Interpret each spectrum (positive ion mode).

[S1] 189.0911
vs (over 50%) | 161.0962 [C11H13O+ (CO lost)] 189.0910 [precursor]
s (20 to 50%) | 133.1014 [C10H13+ (C2O2 lost)] 143.0860 [C11H11+ (CH2O2 lost)]
m (5 to 20%) | 91.0543 [C7H7+ (C5H6O2 lost)] 105.0700 [C8H9+ (C4H4O2 lost)] 117.0701 [C9H9+ (C3H4O2 lost)] 119.0858 [C9H11+ (C3H2O2 lost)] 133.0649 [C9H9O+ (C3H4O lost)] 145.1012 [C11H13+ (CO2 lost)] 147.0805 [C10H11O+ (C2H2O lost)] 148.0761 162.0995 171.0800 [C12H11O+ (H2O lost)]
Call: The ion is C12H13O2+. Estimated probability 1.00. tR 2.7 min.
Candidates for C12H14O3 [M+H-H2O]+, with the chance of each: 7-(5-oxocyclopenten-1-yl)hept-5-ynoic acid, O=C(O)CCCC#CCC1=CCCC1=O 7%; 9-butylidene-8,10-dioxatricyclo[4.3.1.01,6]dec-4-en-7-one, CCCC=C1OC(=O)C23C=CCCC12O3 3%; none of these 90%

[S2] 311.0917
vs (over 50%) | 265.0859 [C17H13O3+ (CH2O2 lost)]
m (5 to 20%) | 123.0417 237.0912 [C16H13O2+ (C2H2O3 lost)] 247.0763 [C17H11O2+ (CH2O2 + H2O lost)] 293.0823
w (up to 5%) | 73.0591
Call: The ion is C18H15O5+. Estimated probability 1.00. tR 2.7 min.

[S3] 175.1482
vs (over 50%) | 119.0857 [C9H11+ (C4H8 lost)] 133.1012 [C10H13+ (C3H6 lost)] 175.1481 [precursor]
s (20 to 50%) | 105.0699 [C8H9+ (C5H10 lost)]
m (5 to 20%) | 81.0700 [C6H9+ (C7H10 lost)] 95.0855 [C7H11+ (C6H8 lost)] 107.0855 [C8H11+ (C5H8 lost)] 147.0804 147.1167 [C11H15+ (C2H4 lost)]
w (up to 5%) | 56.9652 80.9334 93.0698 [C7H9+ (C6H10 lost)] 129.0699
Call: The ion is C13H19+. Estimated probability 1.00. tR 2.8 min.
Candidates for C13H20O [M+H-H2O]+, with the chance of each: 2,5,5-trimethyl-1,3,6,7-tetrahydronaphthalen-2-ol, CC1(O)CC=C2C(=CCCC2(C)C)C1 12%; CC1=CC2=CC(O)CC(C)(C)C2CC1 (in silico) 3%; none of these 85%

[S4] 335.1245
vs (over 50%) | 69.0703 [C5H9+] 150.0551 [C8H8NO2+]
s (20 to 50%) | 97.0648 [C6H9O+]
m (5 to 20%) | 125.0591 [C7H9O2+] 140.0708 [C7H10NO2+] 166.0500 [C8H8NO3+] 190.1228 [C12H16NO+] 202.1223 [C13H16NO+] 218.1180 [C13H16NO2+] 228.1019 [C14H14NO2+] 246.1123 [C14H16NO3+ (C2H3NO3 lost)] 287.1031 [C15H15N2O4+ (CH4O2 lost)] 299.1009 317.1135 [C16H17N2O5+ (H2O lost)]
Call: The ion is C16H19N2O6+. Estimated probability 0.95. tR 2.8 min.

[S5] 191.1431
vs (over 50%) | 107.0856 [C8H11+ (C5H8O lost)] 131.0854 [C10H11+ (C3H8O lost)] 173.1322 [C13H17+ (H2O lost)] 191.1429 [precursor]
s (20 to 50%) | 93.0701 [C7H9+ (C6H10O lost)] 95.0857 [C7H11+ (C6H8O lost)] 121.1013 [C9H13+ (C4H6O lost)] 145.1012 [C11H13+ (C2H6O lost)] 163.1483 [C12H19+ (CO lost)] 173.0710
m (5 to 20%) | 81.0701 [C6H9+] 105.0700 [C8H9+ (C5H10O lost)] 119.0856 [C9H11+ (C4H8O lost)] 135.1167 [C10H15+ (C3H4O lost)]
Call: The ion is C13H19O+. Estimated probability 1.00. tR 2.8 min.

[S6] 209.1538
vs (over 50%) | 107.0856 [C8H11+] 163.1483 [C12H19+ (CH2O2 lost)]
s (20 to 50%) | 93.0700 [C7H9+] 95.0856 [C7H11+] 121.1014 [C9H13+ (C4H8O2 lost)] 209.1536 [precursor]
m (5 to 20%) | 57.0702 [C4H9+] 69.0702 [C5H9+] 81.0700 [C6H9+] 109.1014 [C8H13+] 135.1169 [C10H15+ (C3H6O2 lost)] 139.0758 [C8H11O2+ (C5H10 lost)] 153.0911 [C9H13O2+ (C4H8 lost)] 191.1435 [C13H19O+ (H2O lost)]
Call: The ion is C13H21O2+. Estimated probability 1.00. tR 2.8 min.

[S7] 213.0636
vs (over 50%) | 213.0636 [precursor]
s (20 to 50%) | 119.0494 [C8H7O+ (C2H3N2NaO lost)]
m (5 to 20%) | 70.0655 [C4H8N+] 83.0857 84.9600 87.0104 91.0544 [C7H7+] 97.0648 [C6H9O+] 105.0699 [C8H9+] 178.9579 192.1229
Call: The ion is C10H10N2NaO2+. This ion alone may not settle the call. Estimated probability 0.98. tR 2.8 min.

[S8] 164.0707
vs (over 50%) | 136.0758 [C8H10NO+ (CO lost)]
s (20 to 50%) | 107.0856 164.0706 [precursor]
m (5 to 20%) | 81.0700 [C6H9+ (C3HNO2 lost)] 91.0542 [C7H7+ (C2H3NO2 lost)] 93.0699 [C7H9+ (C2HNO2 lost)] 95.0856 121.1011
w (up to 5%) | 69.0703 108.0890 113.9638 135.1169 141.9775 145.1015
Call: The ion is C9H10NO2+. Estimated probability 0.98. tR 2.8 min.
Candidates for C9H11NO3 [M+H-H2O]+, with the chance of each: Tyrosine, NC(Cc1ccc(O)cc1)C(=O)O 15%; 2-(2-imino-6-oxocyclohexylidene)propanoic acid, CC(C(=O)O)=C1C(=N)CCCC1=O 5%; CC(=O)c1c(CO)cnc(C)c1O 4%; 3-Hydroxyphenylalanine, NC(Cc1cccc(O)c1)C(=O)O 3%; none of these 73%

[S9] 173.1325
vs (over 50%) | 173.1327 [precursor]
s (20 to 50%) | 131.0857 [C10H11+ (C3H6 lost)]
m (5 to 20%) | 119.0856 [C9H11+ (C4H6 lost)] 145.1012 [C11H13+ (C2H4 lost)] 150.0145 158.1093 [C12H14+•]
w (up to 5%) | 67.0546 [C5H7+] 105.0700 [C8H9+ (C5H8 lost)] 117.0698 [C9H9+ (C4H8 lost)] 122.0194 143.0856 [C11H11+ (C2H6 lost)] 144.0932 148.9769 171.1172
Call: The ion is C13H17+. Estimated probability 1.00. tR 2.9 min.
Candidates, with the chance of each: 4,6,7-trimethyl-1,2,3,4-tetrahydronaphthalen-1-ol, Cc1cc2c(cc1C)C(O)CCC2C as [M+H-H2O]+ 10%; 2,2,4,7-tetramethyl-1,3-dihydroinden-1-ol, Cc1ccc(C)c2c1CC(C)(C)C2O as [M+H-H2O]+ 4%; 1,1,6-Trimethyl-1,2-dihydronaphthalene, Cc1ccc2c(c1)C=CCC2(C)C as [M+H]+ 3%; none of these 83%

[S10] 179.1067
vs (over 50%) | 179.1068 [precursor]
s (20 to 50%) | 107.0856 [C8H11+ (C3H4O2 lost)] 133.1013 [C10H13+ (CH2O2 lost)] 161.0961 [C11H13O+ (H2O lost)]
m (5 to 20%) | 93.0699 [C7H9+ (C4H6O2 lost)] 105.0700 [C8H9+ (C3H6O2 lost)] 119.0856 [C9H11+ (C2H4O2 lost)] 121.1013 [C9H13+ (C2H2O2 lost)] 161.1327
w (up to 5%) | 81.0701 [C6H9+ (C5H6O2 lost)] 91.0543 [C7H7+ (C4H8O2 lost)] 109.1013 [C8H13+ (C3H2O2 lost)] 119.0491 [C8H7O+ (C3H8O lost)] 121.0652 [C8H9O+ (C3H6O lost)]
Call: Ion C11H15O2+, likely [M+H]+ of C11H14O2; structure open. Estimated probability 0.75. tR 2.9 min.
Candidates, with the chance of each: Loliolide, CC1(C)CC(O)CC2(C)OC(=O)C=C12 as [M+H-H2O]+ 19%; 4a,7-dimethyl-6,8a-dihydro-5H-chromen-2-one, CC1=CC2OC(=O)C=CC2(C)CC1 as [M+H]+ 4%; none of these 77%

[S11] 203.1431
vs (over 50%) | 145.0648 [C10H9O+ (C4H10 lost)] 159.1170 [C12H15+ (C2H4O lost)]
s (20 to 50%) | 119.0857 [C9H11+ (C5H8O lost)] 203.1433 [precursor]
m (5 to 20%) | 63.0734 111.9872 131.0850 [C10H11+ (C4H8O lost)] 133.0644 [C9H9O+ (C5H10 lost)] 134.1052 157.0648 159.0802 [C11H11O+ (C3H8 lost)] 160.1206 185.1333 [C14H17+ (H2O lost)]
w (up to 5%) | 71.9203
Call: The ion is C14H19O+. Estimated probability 0.91. tR 2.9 min.
Candidates for C14H18O [M+H]+, with the chance of each: 1,1,4,4-tetramethyl-3H-naphthalen-2-one, CC1(C)CC(=O)C(C)(C)c2ccccc21 10%; 1-[3-(2-methylbutan-2-yl)phenyl]prop-2-en-1-one, C=CC(=O)c1cccc(C(C)(C)CC)c1 7%; none of these 83%

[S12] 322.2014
vs (over 50%) | 322.2013 [precursor]
m (5 to 20%) | 100.9148 101.0599 [C5H9O2+] 129.1667 202.1224 [C13H16NO+] 204.1381 [C13H18NO+] 222.1490 [C13H20NO2+] 299.1160
w (up to 5%) | 157.9954
Call: The ion is C18H28NO4+. Estimated probability 0.99. tR 3.0 min.

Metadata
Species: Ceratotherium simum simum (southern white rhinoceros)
Mass spectrometer: Q Exactive
Sample: method: C18 reverse phase, positive ESI, Q Exactive; health: healthy; extract: methanol-water (1:1); sex: female; material: feces
Project: SD Zoo - Rhino fecal samples 2019
Keywords: Rhino, fecal
